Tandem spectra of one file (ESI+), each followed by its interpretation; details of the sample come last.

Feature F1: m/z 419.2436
205.122 (100, C13H17O2+), 419.243 (77, precursor), 163.075 (68, C10H11O2+), 301.216 (55, C20H29O2+), 283.205 (38, C20H27O+), 177.127 (23, C12H17O+), 187.112 (20, C13H15O+), 95.086 (19, C7H11+), 125.096 (18, C8H13O+), 147.080 (16, C10H11O+), 302.219 (16), 231.174 (16, C16H23O+), 107.087 (15), 206.126 (14), 135.119 (14), 83.087 (13), 101.024 (13, C4H5O3+), 167.070 (12, C9H11O3+), 159.117 (12, C12H15+), 109.101 (12, C8H13+), 97.102 (11, C7H13+), 189.114 (11)
Interpretation: Ion formula C24H35O6+; adduct and structure open. It comes off at 3.7 min.

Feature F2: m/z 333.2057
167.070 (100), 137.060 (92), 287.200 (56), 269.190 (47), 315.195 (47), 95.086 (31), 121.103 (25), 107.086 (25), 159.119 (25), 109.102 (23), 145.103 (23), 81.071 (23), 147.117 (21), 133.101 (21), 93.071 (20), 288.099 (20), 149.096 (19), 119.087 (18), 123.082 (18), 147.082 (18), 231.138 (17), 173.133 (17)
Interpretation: Unassigned. It comes off at 3.7 min.

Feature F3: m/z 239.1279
105.034 (100, C7H5O+), 163.075 (92, C10H11O2+), 164.079 (13), 106.037 (9), 95.050 (3), 123.044 (1), 91.055 (1)
Interpretation: C13H19O4+; most likely C13H18O4 as [M+H]+. No structure assigned. It comes off at 3.7 min.

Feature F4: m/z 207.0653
207.065 (100, precursor), 149.060 (38, C9H9O2+), 179.070 (35, C10H11O3+), 164.047 (26, C9H8O3+•), 121.065 (25, C8H9O+), 147.044 (23, C9H7O2+), 119.049 (19, C8H7O+), 177.055 (18, C10H9O3+), 151.075 (18, C9H11O2+), 106.042 (15, C7H6O+•), 91.055 (13, C7H7+), 192.042 (11, C10H8O4+•), 93.070 (9, C7H9+), 93.034 (8, C6H5O+), 181.086 (8), 136.052 (7, C8H8O2+•), 153.091 (7), 125.060 (7, C7H9O2+), 84.960 (6), 123.081 (6, C8H11O+), 149.098 (5), 95.050 (5, C6H7O+)
Interpretation: Ion formula C11H11O4+; adduct and structure open. It comes off at 3.8 min.

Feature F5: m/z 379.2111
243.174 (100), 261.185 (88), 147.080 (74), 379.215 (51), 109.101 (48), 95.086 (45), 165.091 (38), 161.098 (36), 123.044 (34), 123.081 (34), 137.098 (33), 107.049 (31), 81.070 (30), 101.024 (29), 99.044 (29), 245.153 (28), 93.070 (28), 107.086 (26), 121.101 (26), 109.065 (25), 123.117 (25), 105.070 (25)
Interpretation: No annotation. It comes off at 3.8 min.

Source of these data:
Source given for the study: environmental samples
Mass spectrometer: Q Exactive
Preparation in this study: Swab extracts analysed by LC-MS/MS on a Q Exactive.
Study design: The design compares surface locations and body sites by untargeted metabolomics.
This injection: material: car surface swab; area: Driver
Study: MS Human habitat Group 3
Keywords: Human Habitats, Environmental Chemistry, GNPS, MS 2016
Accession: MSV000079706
